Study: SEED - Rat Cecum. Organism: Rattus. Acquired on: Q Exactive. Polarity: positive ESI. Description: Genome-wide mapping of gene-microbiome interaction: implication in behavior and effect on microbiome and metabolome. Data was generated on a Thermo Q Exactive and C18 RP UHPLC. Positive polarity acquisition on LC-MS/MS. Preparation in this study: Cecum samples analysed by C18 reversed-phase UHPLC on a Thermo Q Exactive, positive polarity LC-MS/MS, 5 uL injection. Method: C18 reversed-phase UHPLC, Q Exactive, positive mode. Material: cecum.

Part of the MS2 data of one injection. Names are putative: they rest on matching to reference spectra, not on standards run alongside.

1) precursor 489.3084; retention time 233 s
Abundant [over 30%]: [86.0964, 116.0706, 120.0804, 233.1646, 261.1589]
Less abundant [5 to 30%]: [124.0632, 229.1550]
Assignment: The ion is C26H41N4O5+. Class: Polypeptides.
Annotated peaks: m/z 261.1589 C15H21N2O2+; m/z 233.1646 C14H21N2O+; m/z 229.1550 C11H21N2O3+; m/z 120.0804 C8H10N+; m/z 116.0706 C5H10NO2+; m/z 86.0964 C5H12N+

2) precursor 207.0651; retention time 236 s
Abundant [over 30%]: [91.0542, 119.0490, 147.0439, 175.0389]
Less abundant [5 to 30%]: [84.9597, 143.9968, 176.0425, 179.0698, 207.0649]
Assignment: [M+H-H2O]+, C11H12O5, COc1cc(C=CC(=O)O)cc(OC)c1O, Sinapic acid [level 2]. (Cinnamic acids and derivatives).
Annotated peaks: m/z 207.0649 C11H11O4+ (precursor); m/z 179.0698 C10H11O3+ (loss of CO); m/z 175.0389 C10H7O3+ (loss of CH4O); m/z 147.0439 C9H7O2+ coumaroyl acylium; m/z 119.0490 C8H7O+ (loss of C3H4O3); m/z 91.0542 C7H7+ benzyl/tropylium

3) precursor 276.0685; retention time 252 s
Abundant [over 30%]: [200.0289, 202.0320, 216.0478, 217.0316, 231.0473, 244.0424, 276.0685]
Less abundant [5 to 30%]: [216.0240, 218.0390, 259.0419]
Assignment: The ion is C14H14NO3S+.
Annotated peaks: m/z 276.0685 C14H14NO3S+ (precursor); m/z 259.0419 C14H11O3S+ (loss of NH3); m/z 244.0424 C13H10NO2S+ (loss of CH4O); m/z 231.0473 C13H11O2S+ (loss of CH3NO); m/z 218.0390 C12H10O2S+•; m/z 217.0316 C12H9O2S+ (loss of C2H5NO); m/z 216.0478 C12H10NOS+ (loss of C2H4O2); m/z 216.0240 C12H8O2S+•; m/z 202.0320 C11H8NOS+ (loss of C3H6O2); m/z 200.0289 C12H8OS+•

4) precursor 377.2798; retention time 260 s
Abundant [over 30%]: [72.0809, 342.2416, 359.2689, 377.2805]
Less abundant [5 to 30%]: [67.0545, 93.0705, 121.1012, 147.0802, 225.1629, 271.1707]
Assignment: Ion C22H37N2O3+, likely [M+H]+ of C22H36N2O3; structure open.
Annotated peaks: m/z 377.2805 C22H37N2O3+ (precursor); m/z 359.2689 C22H35N2O2+ (loss of H2O); m/z 342.2416 C22H32NO2+ (loss of H2O + NH3); m/z 147.0802 C10H11O+; m/z 121.1012 C9H13+; m/z 93.0705 C7H9+; m/z 72.0809 C4H10N+; m/z 67.0545 C5H7+

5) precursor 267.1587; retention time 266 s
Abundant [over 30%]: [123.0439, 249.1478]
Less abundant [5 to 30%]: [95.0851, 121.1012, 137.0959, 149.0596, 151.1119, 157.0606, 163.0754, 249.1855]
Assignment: The ion is C15H23O4+.
Annotated peaks: m/z 249.1478 C15H21O3+ (loss of H2O); m/z 163.0754 C10H11O2+ (loss of C5H12O2); m/z 151.1119 C10H15O+ (loss of C5H8O3); m/z 149.0596 C9H9O2+ (loss of C6H14O2); m/z 137.0959 C9H13O+ (loss of C6H10O3); m/z 123.0439 C7H7O2+ (loss of C8H16O2); m/z 121.1012 C9H13+ (loss of C6H10O4); m/z 95.0851 C7H11+ (loss of C8H12O4)

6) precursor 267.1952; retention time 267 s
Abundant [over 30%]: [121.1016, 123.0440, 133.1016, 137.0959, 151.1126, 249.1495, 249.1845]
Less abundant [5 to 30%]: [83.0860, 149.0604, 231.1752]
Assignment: The ion is C16H27O3+.
Annotated peaks: m/z 249.1845 C16H25O2+ (loss of H2O); m/z 231.1752 C16H23O+ (loss of 2 H2O); m/z 151.1126 C10H15O+ (loss of C6H12O2); m/z 137.0959 C9H13O+ (loss of C7H14O2); m/z 133.1016 C10H13+ (loss of C6H14O3); m/z 123.0440 C7H7O2+ (loss of C9H20O); m/z 121.1016 C9H13+ (loss of C7H14O3); m/z 83.0860 C6H11+ (loss of C10H16O3)

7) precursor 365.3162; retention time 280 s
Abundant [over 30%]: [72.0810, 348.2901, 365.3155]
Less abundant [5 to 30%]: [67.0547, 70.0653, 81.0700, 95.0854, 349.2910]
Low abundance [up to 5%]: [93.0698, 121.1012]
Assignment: The ion is C22H41N2O2+.
Annotated peaks: m/z 365.3155 C22H41N2O2+ (precursor); m/z 348.2901 C22H38NO2+ (loss of NH3); m/z 121.1012 C9H13+; m/z 95.0854 C7H11+; m/z 93.0698 C7H9+; m/z 81.0700 C6H9+; m/z 72.0810 C4H10N+; m/z 70.0653 C4H8N+; m/z 67.0547 C5H7+

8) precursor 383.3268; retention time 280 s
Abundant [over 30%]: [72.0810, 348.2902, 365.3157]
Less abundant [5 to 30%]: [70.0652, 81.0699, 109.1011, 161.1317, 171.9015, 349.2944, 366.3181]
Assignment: Ion C22H43N2O3+, likely [M+H]+ of C22H42N2O3; structure open.
Annotated peaks: m/z 365.3157 C22H41N2O2+ (loss of H2O); m/z 348.2902 C22H38NO2+ (loss of H2O + NH3); m/z 161.1317 C12H17+; m/z 109.1011 C8H13+; m/z 81.0699 C6H9+; m/z 72.0810 C4H10N+; m/z 70.0652 C4H8N+

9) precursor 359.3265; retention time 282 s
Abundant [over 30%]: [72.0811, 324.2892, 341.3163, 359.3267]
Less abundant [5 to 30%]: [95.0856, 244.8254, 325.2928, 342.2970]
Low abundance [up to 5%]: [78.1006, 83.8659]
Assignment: Ion C20H43N2O3+, likely [M+H]+ of C20H42N2O3; structure open.
Chance of each structure for C20H42N2O3 [M+H]+: 0.09 NCCCCNC(=O)CCCCCCCCC(O)CCCCCCO (in silico); 0.07 NCCCCNC(=O)CCCCCCCC(O)CCCCCCCO (in silico); 0.84 not listed
Annotated peaks: m/z 359.3267 C20H43N2O3+ (precursor); m/z 341.3163 C20H41N2O2+ (loss of H2O); m/z 324.2892 C20H38NO2+ (loss of H2O + NH3); m/z 95.0856 C7H11+; m/z 72.0811 C4H10N+

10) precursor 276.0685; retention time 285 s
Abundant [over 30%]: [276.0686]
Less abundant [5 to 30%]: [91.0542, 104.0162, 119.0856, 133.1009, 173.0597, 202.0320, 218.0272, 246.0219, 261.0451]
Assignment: Ion C14H14NO3S+, likely [M+H]+ of C14H13NO3S; structure open.
Annotated peaks: m/z 276.0686 C14H14NO3S+ (precursor); m/z 261.0451 C13H11NO3S+•; m/z 246.0219 C12H8NO3S+ (loss of C2H6); m/z 218.0272 C11H8NO2S+ (loss of C3H6O); m/z 202.0320 C11H8NOS+ (loss of C3H6O2); m/z 173.0597 C11H9O2+ (loss of C3H5NOS); m/z 119.0856 C9H11+ (loss of C5H3NO3S); m/z 104.0162 C3H6NOS+ (loss of C11H8O2); m/z 91.0542 C7H7+ (loss of C7H7NO3S)

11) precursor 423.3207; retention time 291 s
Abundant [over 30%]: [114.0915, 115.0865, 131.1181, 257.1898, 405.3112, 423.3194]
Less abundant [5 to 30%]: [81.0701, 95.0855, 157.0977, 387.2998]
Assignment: Ion C24H43N2O4+, likely [M+H]+ of C24H42N2O4; structure open.
Annotated peaks: m/z 423.3194 C24H43N2O4+ (precursor); m/z 405.3112 C24H41N2O3+ (loss of H2O); m/z 387.2998 C24H39N2O2+ (loss of 2 H2O); m/z 157.0977 C7H13N2O2+; m/z 131.1181 C6H15N2O+; m/z 115.0865 C5H11N2O+; m/z 114.0915 C6H12NO+; m/z 95.0855 C7H11+; m/z 81.0701 C6H9+

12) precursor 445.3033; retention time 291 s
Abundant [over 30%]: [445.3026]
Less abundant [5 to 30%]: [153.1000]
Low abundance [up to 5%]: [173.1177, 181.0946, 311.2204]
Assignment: The ion is C24H42N2NaO4+.
Annotated peaks: m/z 445.3026 C24H42N2NaO4+ (precursor); m/z 181.0946 C7H14N2NaO2+; m/z 173.1177 C9H17O3+; m/z 153.1000 C6H14N2NaO+

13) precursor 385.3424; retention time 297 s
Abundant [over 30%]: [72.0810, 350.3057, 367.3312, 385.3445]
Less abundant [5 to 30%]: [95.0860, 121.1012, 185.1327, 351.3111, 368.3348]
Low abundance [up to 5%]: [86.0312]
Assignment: Ion C22H45N2O3+, likely [M+H]+ of C22H44N2O3; structure open.
Annotated peaks: m/z 385.3445 C22H45N2O3+ (precursor); m/z 367.3312 C22H43N2O2+ (loss of H2O); m/z 350.3057 C22H40NO2+ (loss of H2O + NH3); m/z 185.1327 C14H17+; m/z 121.1012 C9H13+; m/z 95.0860 C7H11+; m/z 72.0810 C4H10N+

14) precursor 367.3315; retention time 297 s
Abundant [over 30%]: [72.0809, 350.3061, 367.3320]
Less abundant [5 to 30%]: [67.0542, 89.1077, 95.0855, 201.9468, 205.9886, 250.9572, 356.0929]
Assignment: The ion is C22H43N2O2+.
Annotated peaks: m/z 367.3320 C22H43N2O2+ (precursor); m/z 350.3061 C22H40NO2+ (loss of NH3); m/z 95.0855 C7H11+; m/z 89.1077 C4H13N2+; m/z 72.0809 C4H10N+; m/z 67.0542 C5H7+

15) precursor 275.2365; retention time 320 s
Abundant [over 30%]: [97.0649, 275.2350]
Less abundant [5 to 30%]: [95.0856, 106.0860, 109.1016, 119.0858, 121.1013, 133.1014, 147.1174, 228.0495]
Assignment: The ion is C19H31O+.
Chance of each structure for C19H30O [M+H]+: 0.30 Androstenol, CC12C=CCC1C1CCC3CC(O)CCC3(C)C1CC2; 0.11 CC12CCC3C(CCC4CCCCC43C)C1CC(=O)C2; 0.08 CC12CCC3C(CCC4CCCCC43C)C1CC=C2O; 0.03 CC12CCCC1C1CCC3CCC(=O)CC3(C)C1CC2; 0.48 not listed
Annotated peaks: m/z 275.2350 C19H31O+ (precursor); m/z 147.1174 C11H15+ (loss of C8H16O); m/z 133.1014 C10H13+ (loss of C9H18O); m/z 121.1013 C9H13+ (loss of C10H18O); m/z 119.0858 C9H11+ (loss of C10H20O); m/z 109.1016 C8H13+ (loss of C11H18O); m/z 97.0649 C6H9O+ (loss of C13H22); m/z 95.0856 C7H11+ (loss of C12H20O)

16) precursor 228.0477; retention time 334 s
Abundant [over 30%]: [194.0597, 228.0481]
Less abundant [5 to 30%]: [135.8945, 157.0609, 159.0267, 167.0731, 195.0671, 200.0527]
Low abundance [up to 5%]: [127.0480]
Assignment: The ion is C13H10NOS+.
Annotated peaks: m/z 228.0481 C13H10NOS+ (precursor); m/z 200.0527 C12H10NS+ (loss of CO); m/z 195.0671 C13H9NO+•; m/z 194.0597 C13H8NO+ (loss of H2S); m/z 167.0731 C12H9N+•; m/z 159.0267 C10H7S+ (loss of C3H3NO)

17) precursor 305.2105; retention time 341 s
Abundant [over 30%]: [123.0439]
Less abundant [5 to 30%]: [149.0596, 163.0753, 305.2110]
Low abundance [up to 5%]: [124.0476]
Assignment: The ion is C19H29O3+. Class: Phenols.
Annotated peaks: m/z 305.2110 C19H29O3+ (precursor); m/z 163.0753 C10H11O2+ (loss of C9H18O); m/z 149.0596 C9H9O2+ (loss of C10H20O); m/z 123.0439 C7H7O2+ (loss of C12H22O)

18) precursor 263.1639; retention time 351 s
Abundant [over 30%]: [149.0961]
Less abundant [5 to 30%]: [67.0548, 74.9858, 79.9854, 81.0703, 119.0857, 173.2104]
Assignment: The ion is C16H23O3+.
Chance of each structure for C16H22O3 [M+H]+: 0.10 CC(=CCc1c(O)cc(C)c(C)c1C)CCC(=O)O; 0.90 not listed
Annotated peaks: m/z 149.0961 C10H13O+ (loss of C6H10O2); m/z 119.0857 C9H11+ (loss of C7H12O3); m/z 81.0703 C6H9+ (loss of C10H14O3); m/z 67.0548 C5H7+ (loss of C11H16O3)

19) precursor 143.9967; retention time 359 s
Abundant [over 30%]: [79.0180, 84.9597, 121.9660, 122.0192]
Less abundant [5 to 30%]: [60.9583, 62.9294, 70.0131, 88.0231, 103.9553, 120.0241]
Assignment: Not annotated.

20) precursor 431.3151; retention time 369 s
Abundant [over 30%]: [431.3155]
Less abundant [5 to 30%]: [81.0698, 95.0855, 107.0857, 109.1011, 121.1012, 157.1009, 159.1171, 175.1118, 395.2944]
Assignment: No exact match. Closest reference: Deoxycholic acid, CC(CCC(=O)O)C1CCC2C3CCC4CC(O)CCC4(C)C3CC(O)C12C ([M+H-H2O]+ 375.2894), shifted by +56.0262 (+C3H4O). That gives C27H43O4+. The scaffold is a hypothesis.
Annotated peaks: m/z 431.3155 C27H43O4+ (precursor); m/z 395.2944 C27H39O2+ (loss of 2 H2O); m/z 175.1118 C12H15O+; m/z 159.1171 C12H15+; m/z 157.1009 C12H13+; m/z 121.1012 C9H13+; m/z 109.1011 C8H13+; m/z 107.0857 C8H11+; m/z 95.0855 C7H11+; m/z 81.0698 C6H9+

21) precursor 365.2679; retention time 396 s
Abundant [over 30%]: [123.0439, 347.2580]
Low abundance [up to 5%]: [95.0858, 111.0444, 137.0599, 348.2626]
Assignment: The ion is C22H37O4+.
Annotated peaks: m/z 347.2580 C22H35O3+ (loss of H2O); m/z 123.0439 C7H7O2+

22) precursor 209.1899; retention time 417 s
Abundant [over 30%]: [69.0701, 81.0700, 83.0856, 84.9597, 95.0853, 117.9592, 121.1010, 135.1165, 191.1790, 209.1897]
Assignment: The ion is C14H25O+. Class: Fatty Acyls.
Annotated peaks: m/z 209.1897 C14H25O+ (precursor); m/z 191.1790 C14H23+ (loss of H2O); m/z 135.1165 C10H15+ (loss of C4H10O); m/z 121.1010 C9H13+ (loss of C5H12O); m/z 95.0853 C7H11+ (loss of C7H14O); m/z 83.0856 C6H11+ (loss of C8H14O); m/z 81.0700 C6H9+ (loss of C8H16O); m/z 69.0701 C5H9+ (loss of C9H16O)
